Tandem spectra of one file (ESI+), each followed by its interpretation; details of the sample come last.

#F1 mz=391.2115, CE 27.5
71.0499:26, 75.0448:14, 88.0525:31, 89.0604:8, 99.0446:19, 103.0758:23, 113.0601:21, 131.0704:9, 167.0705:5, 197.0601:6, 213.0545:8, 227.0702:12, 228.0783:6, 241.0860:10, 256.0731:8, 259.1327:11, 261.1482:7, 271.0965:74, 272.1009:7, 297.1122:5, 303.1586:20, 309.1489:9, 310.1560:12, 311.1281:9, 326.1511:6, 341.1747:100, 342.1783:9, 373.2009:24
The ion is C22H31O6+. Confidence 0.98.
Assigned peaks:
71.0499 C4H7O+
75.0448 C3H7O2+
99.0446 C5H7O2+
103.0758 C5H11O2+
113.0601 C6H9O2+
131.0704 C6H11O3+
167.0705 C9H11O3+
197.0601 C13H9O2+
213.0545 C13H9O3+
259.1327 C16H19O3+
261.1482 C16H21O3+
309.1489 C20H21O3+
310.1560 C20H22O3+•
311.1281 C19H19O4+
341.1747 C21H25O4+
373.2009 C22H29O5+

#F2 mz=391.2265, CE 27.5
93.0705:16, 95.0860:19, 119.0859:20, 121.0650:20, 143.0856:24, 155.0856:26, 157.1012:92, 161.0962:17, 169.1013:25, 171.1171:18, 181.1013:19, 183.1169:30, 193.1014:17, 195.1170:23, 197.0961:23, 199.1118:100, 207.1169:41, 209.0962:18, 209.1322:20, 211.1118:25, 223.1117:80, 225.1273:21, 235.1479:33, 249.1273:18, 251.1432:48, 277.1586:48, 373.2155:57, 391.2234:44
The ion is C26H31O3+. Confidence 0.98.
Assigned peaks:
93.0705 C7H9+
95.0860 C7H11+
119.0859 C9H11+
121.0650 C8H9O+
143.0856 C11H11+
155.0856 C12H11+
157.1012 C12H13+
161.0962 C11H13O+
169.1013 C13H13+
171.1171 C13H15+
181.1013 C14H13+
183.1169 C14H15+
193.1014 C15H13+
195.1170 C15H15+
197.0961 C14H13O+
199.1118 C14H15O+
207.1169 C16H15+
209.0962 C15H13O+
209.1322 C16H17+
211.1118 C15H15O+
223.1117 C16H15O+
225.1273 C16H17O+
235.1479 C18H19+
249.1273 C18H17O+
251.1432 C18H19O+
277.1586 C20H21O+
391.2234 C26H31O3+ (precursor)

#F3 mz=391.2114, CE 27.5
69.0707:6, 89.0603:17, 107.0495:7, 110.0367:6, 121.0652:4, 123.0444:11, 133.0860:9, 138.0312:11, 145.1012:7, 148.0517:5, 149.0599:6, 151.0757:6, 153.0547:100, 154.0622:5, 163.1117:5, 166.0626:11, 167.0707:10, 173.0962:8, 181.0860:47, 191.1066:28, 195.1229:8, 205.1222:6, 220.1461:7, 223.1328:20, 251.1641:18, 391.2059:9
The ion is C22H31O6+. Confidence 1.00.
Assigned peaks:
69.0707 C5H9+
107.0495 C7H7O+
121.0652 C8H9O+
123.0444 C7H7O2+
138.0312 C7H6O3+•
145.1012 C11H13+
149.0599 C9H9O2+
151.0757 C9H11O2+
153.0547 C8H9O3+
163.1117 C11H15O+
166.0626 C9H10O3+•
167.0707 C9H11O3+
173.0962 C12H13O+
181.0860 C10H13O3+
191.1066 C12H15O2+
195.1229 C8H19O5+
205.1222 C13H17O2+
223.1328 C13H19O3+
251.1641 C15H23O3+

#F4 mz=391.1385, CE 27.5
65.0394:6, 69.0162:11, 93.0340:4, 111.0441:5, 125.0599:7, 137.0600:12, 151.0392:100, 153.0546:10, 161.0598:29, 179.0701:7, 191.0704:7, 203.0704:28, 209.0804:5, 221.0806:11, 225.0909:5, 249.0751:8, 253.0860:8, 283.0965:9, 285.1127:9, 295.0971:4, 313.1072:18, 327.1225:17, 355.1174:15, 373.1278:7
C20H23O8+; most likely C20H22O8 as [M+H]+. No structure assigned. Confidence 0.84.
Assigned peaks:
65.0394 C5H5+
93.0340 C6H5O+
111.0441 C6H7O2+
125.0599 C7H9O2+
137.0600 C8H9O2+
151.0392 C8H7O3+
153.0546 C8H9O3+
161.0598 C10H9O2+
179.0701 C10H11O3+
191.0704 C11H11O3+
203.0704 C12H11O3+
209.0804 C11H13O4+
221.0806 C12H13O4+
225.0909 C15H13O2+
253.0860 C16H13O3+
283.0965 C17H15O4+
285.1127 C17H17O4+
295.0971 C18H15O4+
313.1072 C18H17O5+
327.1225 C19H19O5+
355.1174 C20H19O6+
373.1278 C20H21O7+

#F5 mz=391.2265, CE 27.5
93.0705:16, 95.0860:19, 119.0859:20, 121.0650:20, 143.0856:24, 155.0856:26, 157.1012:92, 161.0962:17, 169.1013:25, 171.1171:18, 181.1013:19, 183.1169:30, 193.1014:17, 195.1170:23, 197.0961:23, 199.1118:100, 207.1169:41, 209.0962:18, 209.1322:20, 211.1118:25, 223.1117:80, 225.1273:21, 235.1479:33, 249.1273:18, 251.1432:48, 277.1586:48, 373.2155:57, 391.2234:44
The ion is C26H31O3+. Confidence 0.98.
Assigned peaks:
93.0705 C7H9+
95.0860 C7H11+
119.0859 C9H11+
121.0650 C8H9O+
143.0856 C11H11+
155.0856 C12H11+
157.1012 C12H13+
161.0962 C11H13O+
169.1013 C13H13+
171.1171 C13H15+
181.1013 C14H13+
183.1169 C14H15+
193.1014 C15H13+
195.1170 C15H15+
197.0961 C14H13O+
199.1118 C14H15O+
207.1169 C16H15+
209.0962 C15H13O+
209.1322 C16H17+
211.1118 C15H15O+
223.1117 C16H15O+
225.1273 C16H17O+
235.1479 C18H19+
249.1273 C18H17O+
251.1432 C18H19O+
277.1586 C20H21O+
391.2234 C26H31O3+ (precursor)

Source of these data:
Source given for the study: Schisandra chinensis
MS platform: Q Exactive
Project: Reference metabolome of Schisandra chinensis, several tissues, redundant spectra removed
